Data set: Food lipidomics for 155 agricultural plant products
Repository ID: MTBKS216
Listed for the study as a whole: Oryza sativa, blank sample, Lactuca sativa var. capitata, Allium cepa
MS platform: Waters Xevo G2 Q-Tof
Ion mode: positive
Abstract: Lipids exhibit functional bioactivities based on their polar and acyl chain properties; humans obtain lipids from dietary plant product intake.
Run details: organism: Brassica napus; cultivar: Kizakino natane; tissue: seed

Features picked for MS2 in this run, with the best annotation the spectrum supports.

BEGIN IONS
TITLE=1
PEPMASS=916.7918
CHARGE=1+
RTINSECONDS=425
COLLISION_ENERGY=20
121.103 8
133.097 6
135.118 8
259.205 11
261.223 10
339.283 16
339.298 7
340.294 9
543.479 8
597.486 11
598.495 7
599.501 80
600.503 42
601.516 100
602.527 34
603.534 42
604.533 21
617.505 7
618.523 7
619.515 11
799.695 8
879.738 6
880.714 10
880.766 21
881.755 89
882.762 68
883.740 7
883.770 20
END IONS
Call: Ion formula C57H106NO7+; adduct and structure open. Likely class: Glycerolipids. Estimated probability 1.00.
Assigned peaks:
  135.118 = C10H15+
  259.205 = C18H27O+
  261.223 = C18H29O+
  543.479 = C36H63O3+
  599.501 = C39H67O4+
  601.516 = C39H69O4+
  602.527 = C39H70O4+•
  603.534 = C39H71O4+
  604.533 = C38H70NO4+
  619.515 = C38H69NO5+•
  799.695 = C55H91O3+
  881.755 = C57H101O6+ loss of H2O + NH3
  882.762 = C57H102O6+•

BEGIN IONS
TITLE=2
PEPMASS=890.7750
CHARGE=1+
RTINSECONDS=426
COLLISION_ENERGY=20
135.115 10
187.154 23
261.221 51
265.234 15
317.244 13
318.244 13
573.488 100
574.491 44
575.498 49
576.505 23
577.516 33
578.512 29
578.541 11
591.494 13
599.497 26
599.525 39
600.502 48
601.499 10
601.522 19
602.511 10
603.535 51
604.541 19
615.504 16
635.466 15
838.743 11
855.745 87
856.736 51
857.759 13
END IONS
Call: Ion formula C55H104NO7+; adduct and structure open. Likely class: Glycerolipids. Estimated probability 0.98.
Assigned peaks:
  261.221 = C18H29O+
  318.244 = C20H32NO2+
  573.488 = C37H65O4+
  577.516 = C37H69O4+
  578.512 = C36H68NO4+
  599.525 = C36H71O6+
  601.522 = C39H69O4+
  603.535 = C39H71O4+
  604.541 = C39H72O4+•
  838.743 = C55H98O5+•
  855.745 = C55H99O6+ loss of H2O + NH3
  856.736 = C54H98NO6+ loss of CH6O

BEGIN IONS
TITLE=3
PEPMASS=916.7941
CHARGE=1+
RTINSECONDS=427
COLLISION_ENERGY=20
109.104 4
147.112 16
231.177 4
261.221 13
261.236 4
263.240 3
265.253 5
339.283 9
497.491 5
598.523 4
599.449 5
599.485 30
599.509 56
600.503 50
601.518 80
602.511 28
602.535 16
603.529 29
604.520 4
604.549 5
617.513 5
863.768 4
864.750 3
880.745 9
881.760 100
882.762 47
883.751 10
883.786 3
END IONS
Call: Ion formula C57H106NO7+; adduct and structure open. Likely class: Glycerolipids. Estimated probability 1.00.
Assigned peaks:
  261.221 = C18H29O+
  265.253 = C18H33O+
  497.491 = C32H65O3+
  599.485 = C35H67O7+
  601.518 = C39H69O4+
  602.535 = C35H72NO6+
  604.549 = C35H74NO6+
  617.513 = C39H69O5+
  881.760 = C57H101O6+ loss of H2O + NH3

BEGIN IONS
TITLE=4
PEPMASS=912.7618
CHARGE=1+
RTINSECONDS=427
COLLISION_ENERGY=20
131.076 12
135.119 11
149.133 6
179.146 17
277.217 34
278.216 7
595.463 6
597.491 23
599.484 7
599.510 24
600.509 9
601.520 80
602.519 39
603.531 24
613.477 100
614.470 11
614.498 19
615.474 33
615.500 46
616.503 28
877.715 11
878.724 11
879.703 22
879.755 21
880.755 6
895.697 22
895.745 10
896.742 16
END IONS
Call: Ion formula C55H103NNaO7+; adduct and structure open. This ion alone may not settle the call. Estimated probability 0.95.
Assigned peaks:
  149.133 = C11H17+
  277.217 = C18H29O2+
  599.484 = C33H68NaO7+
  603.531 = C37H72NaO4+
  613.477 = C37H66NaO5+
  615.500 = C39H67O5+
  896.742 = C55H101NaO7+•

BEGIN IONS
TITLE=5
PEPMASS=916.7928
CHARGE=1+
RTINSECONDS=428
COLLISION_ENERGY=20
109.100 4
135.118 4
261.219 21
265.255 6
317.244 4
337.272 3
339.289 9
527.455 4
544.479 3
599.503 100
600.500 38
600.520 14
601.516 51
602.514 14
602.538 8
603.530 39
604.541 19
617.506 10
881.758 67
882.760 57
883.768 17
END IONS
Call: Ion formula C57H106NO7+; adduct and structure open. Likely class: Glycerolipids. Estimated probability 1.00.
Assigned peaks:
  339.289 = C21H39O3+
  599.503 = C39H67O4+
  600.500 = C38H66NO4+
  600.520 = C35H70NO6+
  601.516 = C39H69O4+
  602.514 = C38H68NO4+
  602.538 = C35H72NO6+
  604.541 = C39H72O4+•
  881.758 = C57H101O6+ loss of H2O + NH3
  882.760 = C56H100NO6+ loss of CH6O

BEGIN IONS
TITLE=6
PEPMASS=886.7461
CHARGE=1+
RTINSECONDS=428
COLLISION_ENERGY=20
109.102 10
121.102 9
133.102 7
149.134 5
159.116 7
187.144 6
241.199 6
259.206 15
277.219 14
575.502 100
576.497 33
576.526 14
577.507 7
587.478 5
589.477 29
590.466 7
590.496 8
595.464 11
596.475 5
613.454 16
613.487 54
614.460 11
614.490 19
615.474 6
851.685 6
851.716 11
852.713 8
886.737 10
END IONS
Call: Ion formula C55H100NO7+; adduct and structure open. Likely class: Glycerolipids. Estimated probability 0.99.
Assigned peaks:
  109.102 = C8H13+
  121.102 = C9H13+
  133.102 = C10H13+
  259.206 = C18H27O+
  575.502 = C37H67O4+
  576.497 = C36H66NO4+
  576.526 = C41H68O+•
  590.496 = C33H68NO7+
  613.487 = C39H65O5+
  851.716 = C55H95O6+ loss of H2O + NH3

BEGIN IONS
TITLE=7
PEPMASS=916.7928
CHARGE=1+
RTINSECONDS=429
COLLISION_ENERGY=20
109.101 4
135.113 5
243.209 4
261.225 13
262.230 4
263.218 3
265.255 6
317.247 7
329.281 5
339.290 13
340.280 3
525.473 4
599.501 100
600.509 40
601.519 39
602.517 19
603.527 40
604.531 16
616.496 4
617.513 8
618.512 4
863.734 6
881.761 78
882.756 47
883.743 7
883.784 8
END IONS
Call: Ion formula C57H106NO7+; adduct and structure open. Likely class: Glycerolipids. Estimated probability 1.00.
Assigned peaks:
  317.247 = C21H33O2+
  339.290 = C21H39O3+
  599.501 = C39H67O4+
  600.509 = C39H68O4+•
  601.519 = C39H69O4+
  602.517 = C38H68NO4+
  617.513 = C39H69O5+
  881.761 = C57H101O6+ loss of H2O + NH3
  882.756 = C56H100NO6+ loss of CH6O

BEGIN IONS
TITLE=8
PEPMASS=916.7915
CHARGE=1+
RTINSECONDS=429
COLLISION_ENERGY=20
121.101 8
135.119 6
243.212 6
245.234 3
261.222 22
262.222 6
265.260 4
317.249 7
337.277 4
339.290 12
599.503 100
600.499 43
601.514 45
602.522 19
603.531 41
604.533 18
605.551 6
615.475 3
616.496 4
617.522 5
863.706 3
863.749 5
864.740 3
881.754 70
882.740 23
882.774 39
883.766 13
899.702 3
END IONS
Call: Ion formula C57H106NO7+; adduct and structure open. Likely class: Glycerolipids. Estimated probability 0.94.
Assigned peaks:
  121.101 = C9H13+
  243.212 = C18H27+
  261.222 = C18H29O+
  317.249 = C21H33O2+
  339.290 = C21H39O3+
  599.503 = C39H67O4+
  600.499 = C38H66NO4+
  603.531 = C39H71O4+
  605.551 = C39H73O4+
  616.496 = C38H66NO5+
  863.749 = C57H99O5+ loss of 2 H2O + NH3
  881.754 = C57H101O6+ loss of H2O + NH3
  883.766 = C56H101NO6+•

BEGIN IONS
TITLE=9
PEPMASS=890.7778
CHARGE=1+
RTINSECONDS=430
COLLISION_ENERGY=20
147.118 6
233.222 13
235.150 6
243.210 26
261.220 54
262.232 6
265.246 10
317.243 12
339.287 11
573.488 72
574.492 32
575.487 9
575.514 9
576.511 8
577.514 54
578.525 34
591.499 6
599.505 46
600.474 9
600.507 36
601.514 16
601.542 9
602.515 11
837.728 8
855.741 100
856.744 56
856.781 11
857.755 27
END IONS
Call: Ion formula C55H104NO7+; adduct and structure open. Likely class: Glycerolipids. Estimated probability 0.98.
Assigned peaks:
  243.210 = C18H27+
  261.220 = C18H29O+
  573.488 = C37H65O4+
  575.487 = C33H67O7+
  591.499 = C37H67O5+
  601.542 = C36H73O6+
  602.515 = C38H68NO4+
  855.741 = C55H99O6+ loss of H2O + NH3
  856.744 = C54H98NO6+ loss of CH6O

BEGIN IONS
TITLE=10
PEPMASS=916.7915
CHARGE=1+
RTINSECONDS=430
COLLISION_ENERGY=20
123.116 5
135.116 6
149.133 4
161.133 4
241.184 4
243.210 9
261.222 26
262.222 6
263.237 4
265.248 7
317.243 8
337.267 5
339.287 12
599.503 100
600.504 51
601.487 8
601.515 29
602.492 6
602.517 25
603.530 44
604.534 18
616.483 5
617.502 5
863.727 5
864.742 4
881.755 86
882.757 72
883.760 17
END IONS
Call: Ion formula C57H106NO7+; adduct and structure open. Likely class: Glycerolipids. Estimated probability 0.94.
Assigned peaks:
  123.116 = C9H15+
  135.116 = C10H15+
  243.210 = C18H27+
  261.222 = C18H29O+
  599.503 = C39H67O4+
  602.517 = C38H68NO4+
  881.755 = C57H101O6+ loss of H2O + NH3
  882.757 = C56H100NO6+ loss of CH6O

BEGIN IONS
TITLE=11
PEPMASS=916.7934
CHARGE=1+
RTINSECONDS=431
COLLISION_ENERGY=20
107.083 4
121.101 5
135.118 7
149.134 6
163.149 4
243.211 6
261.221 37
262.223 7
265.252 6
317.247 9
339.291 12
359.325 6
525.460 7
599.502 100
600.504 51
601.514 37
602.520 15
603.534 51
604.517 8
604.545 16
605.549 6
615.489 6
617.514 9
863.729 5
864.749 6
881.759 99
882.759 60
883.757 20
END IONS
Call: Ion formula C57H106NO7+; adduct and structure open. Likely class: Glycerolipids. Estimated probability 1.00.
Assigned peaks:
  121.101 = C9H13+
  135.118 = C10H15+
  163.149 = C12H19+
  243.211 = C18H27+
  261.221 = C18H29O+
  265.252 = C18H33O+
  317.247 = C21H33O2+
  339.291 = C21H39O3+
  599.502 = C39H67O4+
  603.534 = C39H71O4+
  604.517 = C34H70NO7+
  604.545 = C39H72O4+•
  617.514 = C39H69O5+
  864.749 = C56H98NO5+ loss of CH8O2
  881.759 = C57H101O6+ loss of H2O + NH3
  882.759 = C56H100NO6+ loss of CH6O
  883.757 = C56H101NO6+•

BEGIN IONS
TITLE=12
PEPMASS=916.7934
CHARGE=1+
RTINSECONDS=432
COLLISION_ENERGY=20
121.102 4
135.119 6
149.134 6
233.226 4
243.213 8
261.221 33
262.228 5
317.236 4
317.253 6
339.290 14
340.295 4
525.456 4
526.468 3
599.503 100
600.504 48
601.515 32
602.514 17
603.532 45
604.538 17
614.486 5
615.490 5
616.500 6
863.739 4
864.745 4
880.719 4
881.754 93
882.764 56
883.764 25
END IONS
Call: Ion formula C57H106NO7+; adduct and structure open. Likely class: Glycerolipids. Estimated probability 1.00.
Assigned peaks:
  121.102 = C9H13+
  261.221 = C18H29O+
  339.290 = C21H39O3+
  599.503 = C39H67O4+
  602.514 = C38H68NO4+
  603.532 = C39H71O4+
  864.745 = C56H98NO5+ loss of CH8O2
  881.754 = C57H101O6+ loss of H2O + NH3
  882.764 = C57H102O6+•
  883.764 = C56H101NO6+•

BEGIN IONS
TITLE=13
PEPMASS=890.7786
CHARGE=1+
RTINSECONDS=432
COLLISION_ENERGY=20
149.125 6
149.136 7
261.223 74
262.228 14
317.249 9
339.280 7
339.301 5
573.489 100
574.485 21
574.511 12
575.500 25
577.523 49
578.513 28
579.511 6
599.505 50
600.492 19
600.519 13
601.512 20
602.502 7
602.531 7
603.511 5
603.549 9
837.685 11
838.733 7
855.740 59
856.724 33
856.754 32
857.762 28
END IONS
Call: Ion formula C55H104NO7+; adduct and structure open. Likely class: Glycerolipids. Estimated probability 0.98.
Assigned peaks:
  317.249 = C21H33O2+
  573.489 = C37H65O4+
  574.485 = C36H64NO4+
  577.523 = C37H69O4+
  578.513 = C36H68NO4+
  600.519 = C35H70NO6+
  602.502 = C34H68NO7+
  838.733 = C54H96NO5+ loss of CH8O2
  855.740 = C55H99O6+ loss of H2O + NH3
  856.754 = C55H100O6+•

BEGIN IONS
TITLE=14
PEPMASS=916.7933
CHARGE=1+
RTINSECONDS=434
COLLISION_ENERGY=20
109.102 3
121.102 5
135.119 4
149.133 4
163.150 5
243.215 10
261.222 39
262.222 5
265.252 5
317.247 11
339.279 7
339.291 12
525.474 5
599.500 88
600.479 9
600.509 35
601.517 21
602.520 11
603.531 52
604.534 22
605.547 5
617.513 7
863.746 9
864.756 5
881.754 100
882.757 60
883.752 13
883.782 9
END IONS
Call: Ion formula C57H106NO7+; adduct and structure open. Likely class: Glycerolipids. Estimated probability 0.94.
Assigned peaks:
  121.102 = C9H13+
  149.133 = C11H17+
  261.222 = C18H29O+
  265.252 = C18H33O+
  317.247 = C21H33O2+
  339.291 = C21H39O3+
  599.500 = C39H67O4+
  600.509 = C39H68O4+•
  601.517 = C39H69O4+
  605.547 = C39H73O4+
  617.513 = C39H69O5+
  863.746 = C57H99O5+ loss of 2 H2O + NH3
  881.754 = C57H101O6+ loss of H2O + NH3
  882.757 = C56H100NO6+ loss of CH6O

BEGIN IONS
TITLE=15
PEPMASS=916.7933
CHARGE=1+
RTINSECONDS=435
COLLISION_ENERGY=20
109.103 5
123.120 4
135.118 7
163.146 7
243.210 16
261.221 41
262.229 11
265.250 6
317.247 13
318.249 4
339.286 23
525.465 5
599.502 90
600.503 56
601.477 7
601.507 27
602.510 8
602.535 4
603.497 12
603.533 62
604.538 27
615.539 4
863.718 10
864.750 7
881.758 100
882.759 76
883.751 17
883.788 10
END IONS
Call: Ion formula C57H106NO7+; adduct and structure open. Likely class: Glycerolipids. Estimated probability 0.94.
Assigned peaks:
  135.118 = C10H15+
  243.210 = C18H27+
  261.221 = C18H29O+
  262.229 = C18H30O+•
  317.247 = C21H33O2+
  525.465 = C36H61O2+
  599.502 = C39H67O4+
  602.535 = C35H72NO6+
  603.497 = C38H67O5+
  603.533 = C39H71O4+
  881.758 = C57H101O6+ loss of H2O + NH3
  882.759 = C56H100NO6+ loss of CH6O

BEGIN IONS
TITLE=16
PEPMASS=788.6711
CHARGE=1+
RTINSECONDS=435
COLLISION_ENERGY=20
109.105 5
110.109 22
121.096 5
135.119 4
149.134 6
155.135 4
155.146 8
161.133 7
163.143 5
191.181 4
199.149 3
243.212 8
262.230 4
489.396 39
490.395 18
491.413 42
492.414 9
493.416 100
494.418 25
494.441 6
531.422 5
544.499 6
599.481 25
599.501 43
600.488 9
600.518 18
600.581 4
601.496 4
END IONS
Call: Ion formula C49H90NO6+; adduct and structure open. Likely class: Glycerolipids. Estimated probability 0.91.
Assigned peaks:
  161.133 = C12H17+
  191.181 = C14H23+
  243.212 = C18H27+
  489.396 = C31H53O4+
  491.413 = C31H55O4+
  493.416 = C30H55NO4+•
  599.501 = C39H67O4+
  600.518 = C35H70NO6+

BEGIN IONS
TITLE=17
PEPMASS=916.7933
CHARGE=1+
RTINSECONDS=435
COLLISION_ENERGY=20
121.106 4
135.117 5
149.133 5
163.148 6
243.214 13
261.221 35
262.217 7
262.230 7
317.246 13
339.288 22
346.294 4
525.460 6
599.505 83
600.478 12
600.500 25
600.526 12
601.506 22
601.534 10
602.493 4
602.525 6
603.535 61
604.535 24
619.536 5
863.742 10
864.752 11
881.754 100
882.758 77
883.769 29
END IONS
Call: Ion formula C57H106NO7+; adduct and structure open. Likely class: Glycerolipids. Estimated probability 0.94.
Assigned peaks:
  135.117 = C10H15+
  149.133 = C11H17+
  163.148 = C12H19+
  261.221 = C18H29O+
  262.217 = C17H28NO+
  317.246 = C21H33O2+
  339.288 = C21H39O3+
  599.505 = C39H67O4+
  600.478 = C38H64O5+•
  600.500 = C38H66NO4+
  601.506 = C35H69O7+
  603.535 = C39H71O4+
  864.752 = C57H100O5+•
  881.754 = C57H101O6+ loss of H2O + NH3
  882.758 = C56H100NO6+ loss of CH6O

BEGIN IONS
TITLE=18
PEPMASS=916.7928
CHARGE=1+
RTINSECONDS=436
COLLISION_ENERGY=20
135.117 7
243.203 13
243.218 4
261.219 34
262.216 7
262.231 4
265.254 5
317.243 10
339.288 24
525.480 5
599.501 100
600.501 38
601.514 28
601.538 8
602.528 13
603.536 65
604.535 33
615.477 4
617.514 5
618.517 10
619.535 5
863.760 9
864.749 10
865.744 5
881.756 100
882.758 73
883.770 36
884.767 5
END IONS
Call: Ion formula C57H106NO7+; adduct and structure open. Likely class: Glycerolipids. Estimated probability 0.94.
Assigned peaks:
  135.117 = C10H15+
  262.216 = C17H28NO+
  265.254 = C18H33O+
  339.288 = C21H39O3+
  599.501 = C39H67O4+
  600.501 = C38H66NO4+
  601.538 = C36H73O6+
  602.528 = C39H70O4+•
  603.536 = C39H71O4+
  617.514 = C39H69O5+
  864.749 = C56H98NO5+ loss of CH8O2
  881.756 = C57H101O6+ loss of H2O + NH3
  882.758 = C56H100NO6+ loss of CH6O
  884.767 = C56H102NO6+ loss of CH4O

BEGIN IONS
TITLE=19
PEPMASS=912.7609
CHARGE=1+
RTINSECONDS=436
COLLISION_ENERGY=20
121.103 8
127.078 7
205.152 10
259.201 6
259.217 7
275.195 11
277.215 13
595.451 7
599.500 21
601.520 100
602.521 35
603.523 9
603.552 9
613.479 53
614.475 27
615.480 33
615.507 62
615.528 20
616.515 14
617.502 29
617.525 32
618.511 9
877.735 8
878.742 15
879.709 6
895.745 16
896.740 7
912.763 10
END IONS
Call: Ion formula C55H103NNaO7+; adduct and structure open. This ion alone may not settle the call. Estimated probability 0.93.
Assigned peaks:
  595.451 = C33H64NaO7+
  599.500 = C37H68NaO4+
  603.552 = C36H75O6+
  613.479 = C37H66NaO5+
  614.475 = C36H65NNaO5+
  615.480 = C36H66NNaO5+•
  616.515 = C35H70NO7+
  912.763 = C55H103NNaO7+ precursor

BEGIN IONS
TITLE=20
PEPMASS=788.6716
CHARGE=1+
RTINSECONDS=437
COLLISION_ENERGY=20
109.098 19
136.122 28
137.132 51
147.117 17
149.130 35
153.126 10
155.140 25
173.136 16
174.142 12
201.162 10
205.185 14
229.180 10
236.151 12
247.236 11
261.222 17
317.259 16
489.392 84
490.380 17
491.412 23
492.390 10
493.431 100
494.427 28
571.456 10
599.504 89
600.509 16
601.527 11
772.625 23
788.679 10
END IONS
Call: Lipid: TG 46:4 (C49H86O6, [M+NH4]+).
Assigned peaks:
  137.132 = C10H17+
  147.117 = C11H15+
  229.180 = C13H25O3+
  261.222 = C18H29O+
  489.392 = C31H53O4+
  491.412 = C31H55O4+
  599.504 = C39H67O4+
  788.679 = C49H90NO6+ precursor

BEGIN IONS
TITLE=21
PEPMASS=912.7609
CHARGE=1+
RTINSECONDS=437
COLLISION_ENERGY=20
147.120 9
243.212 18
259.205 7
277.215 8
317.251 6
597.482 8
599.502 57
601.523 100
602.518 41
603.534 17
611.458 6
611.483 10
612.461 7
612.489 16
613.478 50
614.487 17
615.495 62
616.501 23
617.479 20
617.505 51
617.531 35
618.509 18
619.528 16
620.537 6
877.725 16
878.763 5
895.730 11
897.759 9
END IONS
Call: Ion formula C55H103NNaO7+; adduct and structure open. This ion alone may not settle the call. Estimated probability 0.93.
Assigned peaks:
  259.205 = C18H27O+
  597.482 = C37H66NaO4+
  601.523 = C39H69O4+
  611.483 = C34H68NaO7+
  612.461 = C36H63NNaO5+
  613.478 = C37H66NaO5+
  614.487 = C37H67NaO5+•
  620.537 = C40H71NNaO2+

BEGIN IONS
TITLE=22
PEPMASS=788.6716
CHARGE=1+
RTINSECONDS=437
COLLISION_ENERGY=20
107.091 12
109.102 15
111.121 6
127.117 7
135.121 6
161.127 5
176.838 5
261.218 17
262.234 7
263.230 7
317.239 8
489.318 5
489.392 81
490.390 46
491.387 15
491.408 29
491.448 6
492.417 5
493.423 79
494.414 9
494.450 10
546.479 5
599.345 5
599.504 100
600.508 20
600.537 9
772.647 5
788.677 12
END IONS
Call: Ion formula C49H90NO6+; adduct and structure open. Likely class: Glycerolipids. Estimated probability 0.95.
Assigned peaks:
  109.102 = C8H13+
  489.392 = C31H53O4+
  490.390 = C30H52NO4+
  491.408 = C31H55O4+
  491.448 = C32H59O3+
  493.423 = C31H57O4+
  494.450 = C35H58O+•
  599.504 = C39H67O4+
  600.537 = C39H70NO3+
  772.647 = C48H86NO6+ loss of CH4
  788.677 = C49H90NO6+ precursor
